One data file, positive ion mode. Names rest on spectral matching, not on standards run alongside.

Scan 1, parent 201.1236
- 60.0449[11] "C2H6NO+"
- 69.0703[6] "C5H9+"
- 70.0656[11] "C4H8N+"
- 72.0812[27] "C4H10N+"
- 74.0603[5] "C3H8NO+"
- 84.0446[24] "C4H6NO+"
- 86.0967[100] "C5H12N+"
- 87.0555[10] "C3H7N2O+"
- 88.0393[10] "C3H6NO2+"
- 90.9478[4]
- 98.0238[5] "C4H4NO2+"
- 100.0396[5] "C4H6NO2+"
- 101.0710[8] "C4H9N2O+"
- 102.0551[39] "C4H8NO2+ (loss of C5H9NO)"
- 128.1071[4] "C7H14NO+ (loss of C2H3NO2)"
- 138.0915[9] "C8H12NO+ (loss of CH5NO2)"
- 141.1024[20] "C7H13N2O+ (loss of C2H4O2)"
- 155.0818[10] "C7H11N2O2+ (loss of C2H6O)"
- 156.1025[25] "C8H14NO2+ (loss of CH3NO)"
- 173.0933[9]
- 173.1286[23] "C8H17N2O2+ (loss of CO)"
- 201.1237[17] "C9H17N2O3+ precursor"
-> Ion formula C9H17N2O3+; adduct and structure open. Confidence 1.00. Eluted at 1.0 min.

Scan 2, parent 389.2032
- 60.0449[13] "C2H6NO+"
- 70.0656[28] "C4H8N+"
- 72.0811[57] "C4H10N+"
- 84.0448[30] "C4H6NO+"
- 84.0809[46] "C5H10N+"
- 86.0966[100] "C5H12N+"
- 101.0710[10] "C4H9N2O+"
- 102.0554[30] "C4H8NO2+"
- 129.0660[22] "C5H9N2O2+"
- 129.1024[72]
- 130.0501[9] "C5H8NO3+"
- 130.0867[9] "C6H12NO2+"
- 132.1020[36] "C6H14NO2+"
- 141.0661[9] "C6H9N2O2+"
- 143.1182[19] "C7H15N2O+"
- 147.0765[18] "C5H11N2O3+"
- 147.1131[12] "C6H15N2O2+"
- 159.0767[10] "C6H11N2O3+"
- 185.1653[10] "C10H21N2O+"
- 187.0715[15] "C7H11N2O4+"
- 195.0761[11] "C9H11N2O3+"
- 243.1351[13] "C11H19N2O4+"
-> Ion C16H29N4O7+, likely [M+H]+ of C16H28N4O7; structure open. Confidence 0.99. Eluted at 1.0 min.
Structure candidates for C16H28N4O7 [M+H]+, most likely first: Gln-Glu-Ile, CCC(C)C(NC(=O)C(CCC(=O)O)NC(=O)C(N)CCC(N)=O)C(=O)O 0.06 | Glu-Gln-Ile, CCC(C)C(NC(=O)C(CCC(N)=O)NC(=O)C(N)CCC(=O)O)C(=O)O 0.04 | none of these 0.90

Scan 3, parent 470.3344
- 70.0656[100] "C4H8N+"
- 72.0811[18] "C4H10N+"
- 84.0446[6] "C4H6NO+"
- 84.0812[32] "C5H10N+"
- 86.0966[62] "C5H12N+"
- 101.1075[6] "C5H13N2+"
- 110.0714[40] "C5H8N3+"
- 129.1023[51]
- 130.0867[8] "C6H12NO2+"
- 147.1132[19] "C6H15N2O2+"
- 181.1095[11] "C8H13N4O+"
- 183.1120[6]
- 199.1816[16] "C11H23N2O+"
- 209.1040[30] "C9H13N4O2+"
- 209.1294[5] "C11H17N2O2+"
- 226.1559[22] "C11H20N3O2+"
- 244.1660[95] "C11H22N3O3+"
- 301.2004[5] "C16H29O5+"
- 304.1783[9]
- 357.1391[6]
- 468.7479[5]
- 470.3307[28] "C23H44N5O5+ precursor"
-> Ion C23H44N5O5+, likely [M+H]+ of C23H43N5O5; structure open. Class: Polypeptides. Confidence 0.97. Eluted at 1.0 min.

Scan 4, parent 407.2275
- 70.0656[100] "C4H8N+"
- 72.0811[45] "C4H10N+"
- 84.0447[10] "C4H6NO+"
- 84.0811[31] "C5H10N+"
- 86.0967[46] "C5H12N+"
- 98.0602[21] "C5H8NO+"
- 102.0551[7] "C4H8NO2+"
- 110.0716[22] "C5H8N3+"
- 112.8794[5]
- 116.0709[11] "C5H10NO2+"
- 120.0811[10] "C8H10N+"
- 126.0554[26] "C6H8NO2+"
- 129.1023[47]
- 130.0861[7] "C6H12NO2+"
- 136.0761[25] "C8H10NO+"
- 155.0822[8] "C7H11N2O2+"
- 195.1123[16] "C10H15N2O2+"
- 212.8698[5]
- 213.1238[37] "C10H17N2O3+"
- 310.1759[20] "C15H24N3O4+ (loss of C5H7NO)"
- 358.2772[5]
- 407.2294[29] "C20H31N4O5+ precursor"
-> Ion C20H31N4O5+, likely [M+H]+ of C20H30N4O5; structure open. Confidence 0.98. Eluted at 1.0 min.
Structure candidates for C20H30N4O5 [M+H]+, most likely first: O=C(O)C1CCCN1C(=O)C1CCCN1C(=O)C1CCCN1C(=O)C1CCCN1 (in silico) 0.22 | none of these 0.78

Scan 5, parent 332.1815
- 70.0656[44] "C4H8N+"
- 72.0812[100] "C4H10N+"
- 84.0449[16] "C4H6NO+"
- 84.0809[30] "C5H10N+"
- 86.0966[89] "C5H12N+"
- 88.0395[5] "C3H6NO2+"
- 102.0551[20] "C4H8NO2+"
- 110.0714[7] "C5H8N3+"
- 120.0811[20] "C8H10N+"
- 129.1024[36]
- 130.0497[6] "C5H8NO3+"
- 132.1024[5] "C6H14NO2+"
- 155.0818[13] "C7H11N2O2+"
- 159.0917[5] "C10H11N2+"
- 169.0977[12] "C8H13N2O2+"
- 173.0923[25] "C7H13N2O3+"
- 185.1663[5]
- 187.1076[26] "C8H15N2O3+"
- 199.1819[5]
- 201.0875[12] "C8H13N2O4+"
- 215.1033[22] "C9H15N2O4+"
- 233.1141[11] "C9H17N2O5+ (loss of C5H9NO)"
-> Ion C14H26N3O6+, likely [M+H]+ of C14H25N3O6; structure open. Confidence 0.97. Eluted at 1.0 min.
Structure candidates for C14H25N3O6 [M+H]+, most likely first: Glu-Ala-Leu, CC(C)CC(NC(=O)C(C)NC(=O)C(N)CCC(=O)O)C(=O)O 0.17 | Glu-Ala-Ile, CCC(C)C(NC(=O)C(C)NC(=O)C(N)CCC(=O)O)C(=O)O 0.12 | none of these 0.71

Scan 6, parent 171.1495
- 55.0547[9] "C4H7+"
- 69.1024[1]
- 70.0656[4]
- 72.0448[75] "C3H6NO+ (loss of C6H13N)"
- 72.0812[93] "C4H10N+ (loss of C5H9NO)"
- 73.0844[2]
- 75.0558[2]
- 83.0858[23] "C6H11+ (loss of C3H8N2O)"
- 86.0967[60] "C5H12N+ (loss of C4H7NO)"
- 87.1003[2]
- 89.0712[100] "C3H9N2O+ (loss of C6H10)"
- 92.0497[2]
- 107.9505[2]
- 115.0544[7]
- 116.0581[2]
- 125.9613[2]
- 130.9668[6]
- 142.0657[8]
- 143.0691[2]
- 143.1182[14] "C7H15N2O+ (loss of C2H4)"
- 148.9776[12]
- 171.1497[96] "C9H19N2O+ precursor"
-> Ion C9H19N2O+, likely [M+H]+ of C9H18N2O; structure open. Confidence 0.98. Eluted at 1.0 min.
Structure candidates for C9H18N2O [M+H]+, most likely first: 3-Cyclohexyl-1,1-dimethylurea, CN(C)C(=O)NC1CCCCC1 0.17 | none of these 0.83

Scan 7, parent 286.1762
- 55.0548[3]
- 60.0449[3]
- 70.0656[100] "C4H8N+"
- 72.0812[35] "C4H10N+"
- 84.0447[4] "C4H6NO+"
- 84.0811[12] "C5H10N+"
- 86.0966[22] "C5H12N+"
- 102.0553[2]
- 110.0716[8] "C5H8N3+"
- 113.0480[2]
- 127.0867[26] "C6H11N2O+"
- 129.1026[11]
- 141.0658[2]
- 143.1181[5] "C7H15N2O+"
- 155.0816[24] "C7H11N2O2+"
- 159.0770[3]
- 187.0722[3]
- 229.1550[3]
- 247.2469[2]
- 286.1761[5] "C13H24N3O4+ precursor"
-> Ion C13H24N3O4+, likely [M+H]+ of C13H23N3O4; structure open. Confidence 0.99. Eluted at 1.0 min.
Structure candidates for C13H23N3O4 [M+H]+, most likely first: Gly-Pro-Ile, CCC(C)C(NC(=O)C1CCCN1C(=O)CN)C(=O)O 0.16 | Gly-Pro-Leu, CC(C)CC(NC(=O)C1CCCN1C(=O)CN)C(=O)O 0.10 | none of these 0.74

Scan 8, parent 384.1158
- 70.0655[12]
- 72.0811[4]
- 74.0605[1]
- 84.0812[5]
- 85.0286[1] "C4H5O2+"
- 86.0966[6]
- 110.0716[7]
- 120.0810[1]
- 129.1025[4]
- 136.0622[8] "C5H6N5+"
- 136.0758[1]
- 156.0774[3]
- 162.0553[5]
- 162.0775[9] "C7H8N5+"
- 188.0571[7] "C8H6N5O+"
- 192.0523[6] "C7H6N5O2+"
- 206.0680[7] "C8H8N5O2+"
- 234.0623[8] "C9H8N5O3+"
- 252.0731[100] "C9H10N5O4+"
- 253.0740[6]
- 270.1065[3]
- 384.1170[12] "C14H18N5O8+ precursor"
-> Tentative: S-N6-succinyladenosine (C14H17N5O8, [M+H]+), C1(O)C(CO)OC(n2cnc3c(NC(CC(=O)O)C(=O)O)ncnc32)C1O, or a close isomer. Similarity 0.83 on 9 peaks. Eluted at 1.0 min.

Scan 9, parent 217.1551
- 60.0449[3]
- 70.0655[22] "C4H8N+"
- 72.0812[15] "C4H10N+"
- 74.0604[4] "C3H8NO+"
- 75.0013[1]
- 84.0447[4]
- 85.0288[2]
- 86.0967[100] "C5H12N+"
- 101.0715[2]
- 102.0552[3]
- 104.0708[8] "C4H10NO2+"
- 126.0554[3]
- 129.0664[2]
- 144.0670[3]
- 149.9562[2]
- 171.0769[2]
- 186.9695[2]
- 217.1560[2] "C10H21N2O3+ precursor"
-> Ion C10H21N2O3+, likely [M+H]+ of C10H20N2O3; structure open. Class: Carboxylic acids and derivatives. Confidence 0.96. Eluted at 1.0 min.

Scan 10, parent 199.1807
- 55.0547[2]
- 69.0704[2]
- 70.0655[12] "C4H8N+"
- 72.0813[31] "C4H10N+"
- 74.0605[2]
- 74.0969[81] "C4H12N+"
- 83.0858[3]
- 86.0600[5] "C4H8NO+"
- 86.0967[100] "C5H12N+"
- 100.0760[23] "C5H10NO+ (loss of C6H13N)"
- 114.0561[3]
- 115.1074[2]
- 142.0506[3]
- 152.1074[3]
- 169.8692[2]
- 199.1809[21] "C11H23N2O+ precursor"
-> Ion formula C11H23N2O+; adduct and structure open. May be an in-source fragment. Confidence 0.94. Eluted at 1.0 min.

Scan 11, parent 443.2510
- 55.0550[3]
- 70.0655[49] "C4H8N+"
- 72.0811[94] "C4H10N+"
- 84.0450[16] "C4H6NO+"
- 84.0814[14] "C5H10N+"
- 86.0964[20] "C5H12N+"
- 102.0553[6] "C4H8NO2+"
- 110.0720[4]
- 116.0707[56] "C5H10NO2+"
- 129.1029[14]
- 136.0766[14] "C8H10NO+"
- 171.1495[100] "C9H19N2O+"
- 199.1443[64] "C10H19N2O2+"
- 201.1237[9] "C9H17N2O3+"
- 209.0936[10]
- 215.1403[9] "C10H19N2O3+"
- 227.1033[96] "C10H15N2O4+"
- 228.1070[5]
- 229.1192[5] "C10H17N2O4+"
- 245.1140[5] "C10H17N2O5+"
- 328.1903[6]
- 341.1611[4]
-> Ion C20H35N4O7+, likely [M+H]+ of C20H34N4O7; structure open. Class: Carboxylic acids and derivatives. Confidence 1.00. Eluted at 1.1 min.
Structure candidates for C20H34N4O7 [M+H]+, most likely first: CC(C)C(N)C(=O)NC(C(=O)NC(CCC(=O)O)C(=O)N1CCCC1C(=O)O)C(C)C (in silico) 0.18 | none of these 0.82

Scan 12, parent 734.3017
- 62.0537[3]
- 70.0655[27] "C4H8N+"
- 72.0812[5] "C4H10N+"
- 84.0811[27] "C5H10N+"
- 97.0306[3]
- 129.1023[100]
- 167.8578[4]
- 185.0920[6] "C8H13N2O3+"
- 226.1189[24] "C10H16N3O3+"
- 244.1315[5] "C11H14N7+"
- 293.7759[4]
- 362.1385[5]
- 588.8265[4]
- 589.8196[4]
-> Ion C29H48N7O13S+, likely [M+H]+ of C29H47N7O13S; structure open. Class: Polypeptides. Confidence 0.91. Eluted at 1.1 min.
Structure candidates for C29H47N7O13S [M+H]+, most likely first: CSCCC(NC(=O)C(CC(=O)O)NC(=O)C1CCCN1C(=O)C(CCC(=O)O)NC(=O)C(CCCCN)NC(=O)C(N)CC(=O)O)C(=O)O (in silico) 0.10 | CSCCC(NC(=O)C(CC(=O)O)NC(=O)C1CCCN1C(=O)C(CCC(=O)O)NC(=O)C(CC(=O)O)NC(=O)C(N)CCCCN)C(=O)O (in silico) 0.04 | none of these 0.86

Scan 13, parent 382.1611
- 60.0450[8] "C2H6NO+"
- 70.0656[60] "C4H8N+"
- 72.0811[31] "C4H10N+"
- 74.0604[39] "C3H8NO+"
- 84.0445[28] "C4H6NO+"
- 84.0811[29] "C5H10N+"
- 86.0966[29] "C5H12N+"
- 88.0396[9] "C3H6NO2+"
- 102.0550[6] "C4H8NO2+"
- 110.0717[24] "C5H8N3+"
- 120.0810[100] "C8H10N+"
- 126.0547[11] "C6H8NO2+"
- 129.0659[22] "C5H9N2O2+"
- 129.1024[27]
- 136.0758[8] "C8H10NO+"
- 154.0503[22] "C7H8NO3+"
- 166.0863[47] "C9H12NO2+"
- 171.0765[59] "C7H11N2O3+"
- 189.0872[68] "C7H13N2O4+"
- 217.0821[46] "C8H13N2O5+"
- 258.1476[6]
- 282.1419[7]
-> Ion C17H24N3O7+, likely [M+H]+ of C17H23N3O7; structure open. Confidence 0.96. Eluted at 1.2 min.
Structure candidates for C17H23N3O7 [M+H]+, most likely first: Asp-Thr-Phe, CC(O)C(NC(=O)C(N)CC(=O)O)C(=O)NC(Cc1ccccc1)C(=O)O 0.09 | Ser-Glu-Phe, NC(CO)C(=O)NC(CCC(=O)O)C(=O)NC(Cc1ccccc1)C(=O)O 0.07 | Glu-Ser-Phe, NC(CCC(=O)O)C(=O)NC(CO)C(=O)NC(Cc1ccccc1)C(=O)O 0.04 | none of these 0.80

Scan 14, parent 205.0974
- 53.9956[2]
- 60.0449[10]
- 70.0657[3]
- 72.0811[15]
- 84.0447[2]
- 84.0811[3]
- 103.0534[2]
- 118.0654[13] "C8H8N+ (loss of C3H5NO2)"
- 118.0863[8]
- 120.0810[14]
- 132.0810[6] "C9H10N+ (loss of C2H3NO2)"
- 144.0810[11] "C10H10N+ (loss of CH3NO2)"
- 146.0603[94] "C9H8NO+ (loss of C2H5NO)"
- 147.0634[2]
- 149.1320[2]
- 159.0919[11] "C10H11N2+ (loss of CH2O2)"
- 159.1129[3]
- 170.0604[5] "C11H8NO+ (loss of H2O + NH3)"
- 187.1704[2]
- 188.0707[100] "C11H10NO2+ (loss of NH3)"
- 189.0745[2]
-> C11H12N2O2, seen as [M+H]+. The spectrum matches Tryptophan, NC(Cc1c[nH]c2ccccc12)C(=O)O (MSI level 2). Alternative with the same formula: O=C(O)CNCc1c[nH]c2ccccc12. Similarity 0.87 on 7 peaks. Eluted at 1.2 min.

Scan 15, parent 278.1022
- 50.9240[3]
- 70.0655[10] "C4H8N+"
- 72.0812[6] "C4H10N+"
- 84.0446[21] "C4H6NO+"
- 84.0810[23] "C5H10N+"
- 86.0968[19]
- 102.0367[4]
- 103.0544[33] "C8H7+"
- 107.0491[7] "C7H7O+"
- 120.0811[76] "C8H10N+"
- 121.0841[5]
- 129.1026[8]
- 131.0492[36] "C9H7O+"
- 136.0758[8] "C8H10NO+"
- 139.0974[4]
- 148.0757[4] "C9H10NO+"
- 149.0594[7] "C9H9O2+"
- 166.0860[7] "C9H12NO2+"
- 186.0917[22] "C12H12NO+ (loss of C2H4O4)"
- 231.1132[5]
- 232.0972[100] "C13H14NO3+ (loss of CH2O2)"
- 278.1021[53] "C14H16NO5+ precursor"
-> Ion formula C14H16NO5+; adduct and structure open. Class: Carboxylic acids and derivatives. Confidence 0.99. Eluted at 1.3 min.

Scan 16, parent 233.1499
- 60.0449[32] "C2H6NO+"
- 69.0698[2]
- 70.0291[3]
- 70.0656[6] "C4H8N+"
- 72.0810[5] "C4H10N+"
- 86.0967[100] "C5H12N+"
- 87.0557[4] "C3H7N2O+"
- 91.9314[3]
- 104.0704[3]
- 120.0815[5] "C8H10N+"
- 128.1084[2]
- 146.1179[79] "C7H16NO2+ (loss of C3H5NO2)"
- 155.1178[5] "C8H15N2O+ (loss of C2H6O3)"
- 173.1286[45] "C8H17N2O2+ (loss of C2H4O2)"
- 186.0915[4]
- 233.1518[4] "C10H21N2O4+ precursor"
-> Ion C10H21N2O4+, likely [M+H]+ of C10H20N2O4; structure open. Class: Carboxylic acids and derivatives. Confidence 1.00. Eluted at 1.3 min.
Structure candidates for C10H20N2O4 [M+H]+, most likely first: CCC(C)C(NC(=O)C(N)CO)C(=O)OC (in silico) 0.12 | none of these 0.88

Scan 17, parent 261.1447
- 72.0448[9]
- 84.0446[33] "C4H6NO+"
- 84.0810[8]
- 86.0966[100] "C5H12N+"
- 88.0217[20]
- 99.0556[8]
- 114.0374[5]
- 124.0753[4]
- 129.1023[6]
- 130.0501[13] "C5H8NO3+"
- 130.0862[8]
- 132.0480[16]
- 132.1021[54] "C6H14NO2+"
- 142.0865[12]
- 147.1127[4]
- 159.0590[12]
- 184.0967[8]
- 188.0705[8]
- 198.1129[12] "C10H16NO3+ (loss of CH5NO2)"
- 205.0970[4]
- 243.1161[6]
- 244.1182[10] "C11H18NO5+ (loss of NH3)"
-> Level 3: C11H20N2O5 | [M+H]+ | gamma-Glutamylleucine or isomer | CC(C)CC(NC(=O)CCC(N)C(=O)O)C(=O)O. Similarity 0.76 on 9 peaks. Eluted at 1.4 min.

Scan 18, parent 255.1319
- 70.0656[12] "C4H8N+"
- 76.0973[6]
- 84.0813[6] "C5H10N+"
- 86.0966[20] "C5H12N+"
- 168.0996[6] "C7H15NNaO2+ (loss of C3H5NO2)"
- 225.1215[11] "C9H18N2NaO3+ (loss of CH2O)"
- 255.1317[100] "C10H20N2NaO4+ precursor"
-> Ion C10H20N2NaO4+, likely [M+Na]+ of C10H20N2O4; structure open. Class: Carboxylic acids and derivatives. Confidence 0.96. Eluted at 1.4 min.

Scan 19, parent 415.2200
- 70.0655[100] "C4H8N+"
- 71.0687[4]
- 72.0811[29] "C4H10N+"
- 74.0607[4] "C3H8NO+"
- 84.0445[7] "C4H6NO+"
- 84.0810[21] "C5H10N+"
- 84.9391[4]
- 86.0965[41] "C5H12N+"
- 97.9233[4]
- 102.0554[4] "C4H8NO2+"
- 110.0716[6] "C5H8N3+"
- 116.0709[6] "C5H10NO2+"
- 129.1026[22]
- 169.1342[20] "C9H17N2O+"
- 197.1284[6] "C10H17N2O2+"
- 229.1554[36] "C11H21N2O3+"
- 245.1133[16] "C10H17N2O5+"
- 257.9326[4]
-> Ion C18H31N4O7+, likely [M+H]+ of C18H30N4O7; structure open. Confidence 0.96. Eluted at 1.4 min.

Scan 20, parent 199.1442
- 55.0546[4]
- 69.0702[1]
- 70.0655[4] "C4H8N+"
- 72.0447[1]
- 72.0811[100] "C4H10N+"
- 73.0844[1]
- 74.0967[32] "C4H12N+"
- 86.0965[15] "C5H12N+"
- 100.0758[11] "C5H10NO+ (loss of C5H9NO)"
- 171.1496[7] "C9H19N2O+ (loss of CO)"
-> Ion formula C10H19N2O2+; adduct and structure open. Confidence 1.00. Eluted at 1.5 min.

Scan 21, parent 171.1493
- 55.0547[5] "C4H7+"
- 65.0034[1]
- 69.0702[2]
- 70.0656[1]
- 72.0448[74] "C3H6NO+ (loss of C6H13N)"
- 72.0812[54] "C4H10N+ (loss of C5H9NO)"
- 75.0556[6] "C2H7N2O+ (loss of C7H12)"
- 83.0856[19] "C6H11+ (loss of C3H8N2O)"
- 86.0966[34] "C5H12N+ (loss of C4H7NO)"
- 89.0711[88] "C3H9N2O+ (loss of C6H10)"
- 89.9402[2]
- 93.0577[3]
- 130.9665[3]
- 143.1178[12] "C7H15N2O+ (loss of C2H4)"
- 148.9770[2]
- 171.1494[100] "C9H19N2O+ precursor"
-> Ion C9H19N2O+, likely [M+H]+ of C9H18N2O; structure open. Confidence 0.98. Eluted at 1.5 min.
Structure candidates for C9H18N2O [M+H]+, most likely first: 3-Cyclohexyl-1,1-dimethylurea, CN(C)C(=O)NC1CCCCC1 0.17 | none of these 0.83

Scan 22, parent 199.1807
- 55.0549[3]
- 69.0703[1]
- 70.0654[4]
- 72.0812[100] "C4H10N+"
- 74.0968[39] "C4H12N+"
- 86.0966[17] "C5H12N+"
- 100.0758[13] "C5H10NO+ (loss of C6H13N)"
- 138.1282[1]
- 140.0054[1]
- 171.1492[10] "C9H19N2O+ (loss of C2H4)"
- 199.1805[9] "C11H23N2O+ precursor"
-> Ion formula C11H23N2O+; adduct and structure open. Confidence 0.94. Eluted at 1.5 min.

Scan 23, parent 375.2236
- 60.0449[5] "C2H6NO+"
- 70.0655[38] "C4H8N+"
- 72.0812[48] "C4H10N+"
- 74.0605[8] "C3H8NO+"
- 84.0811[35] "C5H10N+"
- 86.0966[100] "C5H12N+"
- 110.0713[5] "C5H8N3+"
- 120.0807[8] "C8H10N+"
- 129.1022[51]
- 130.0863[10] "C6H12NO2+"
- 147.1124[9] "C6H15N2O2+"
- 173.1288[23] "C8H17N2O2+"
- 199.1806[24] "C11H23N2O+"
- 201.1238[8] "C9H17N2O3+"
-> Ion C16H31N4O6+, likely [M+H]+ of C16H30N4O6; structure open. Class: Polypeptides. Confidence 0.97. Eluted at 1.6 min.

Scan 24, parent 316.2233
- 51.9648[4]
- 70.0656[42] "C4H8N+"
- 72.0811[100] "C4H10N+"
- 80.9619[4]
- 83.0885[3]
- 84.0444[20] "C4H6NO+"
- 84.0811[29] "C5H10N+"
- 86.0966[76] "C5H12N+"
- 129.1021[32]
- 130.0651[34] "C9H8N+"
- 131.1174[4] "C6H15N2O+"
- 132.0810[15] "C9H10N+"
- 146.0595[4]
- 153.0663[4]
- 171.1494[59] "C9H19N2O+"
- 188.0710[40]
- 199.1441[22] "C10H19N2O2+"
- 205.0974[9]
- 270.1236[22]
- 272.1076[4]
- 297.2452[4]
-> Ion C15H30N3O4+, likely [M+H]+ of C15H29N3O4; structure open. Confidence 0.97. Eluted at 1.7 min.
Structure candidates for C15H29N3O4 [M+H]+, most likely first: CC(C)C(N)C(=O)NC(C(=O)NC(C(=O)O)C(C)C)C(C)C 0.25 | none of these 0.75

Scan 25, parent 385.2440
- 58.0838[3]
- 70.0655[100] "C4H8N+"
- 72.0811[19] "C4H10N+"
- 84.0445[5] "C4H6NO+"
- 84.0810[16] "C5H10N+"
- 86.0964[31] "C5H12N+"
- 88.0393[4] "C3H6NO2+"
- 110.0714[7] "C5H8N3+"
- 129.1022[15]
- 169.1332[8] "C9H17N2O+"
- 175.1078[4] "C7H15N2O3+"
- 183.1490[47] "C10H19N2O+"
- 185.1647[5] "C10H21N2O+"
- 211.1449[31] "C11H19N2O2+"
-> Ion C18H33N4O5+, likely [M+H]+ of C18H32N4O5; structure open. Class: Polypeptides. Confidence 0.98. Eluted at 1.7 min.
Structure candidates for C18H32N4O5 [M+H]+, most likely first: CCC(C)C(NC(=O)C1CCCN1)C(=O)NC(C(=O)NCC(=O)O)C(C)C (in silico) 0.14 | CC(C)CC(NC(=O)C1CCCN1)C(=O)NC(C(=O)NCC(=O)O)C(C)C (in silico) 0.07 | none of these 0.79

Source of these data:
Source: Mus musculus
Mass spectrometer: Q Exactive
Preparation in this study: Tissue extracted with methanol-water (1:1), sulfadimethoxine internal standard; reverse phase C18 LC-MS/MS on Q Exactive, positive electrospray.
Extract: methanol-water (1:1)
Method: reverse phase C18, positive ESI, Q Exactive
Material: jejunum
Project: ABX 3D Mouse Plates 1-16
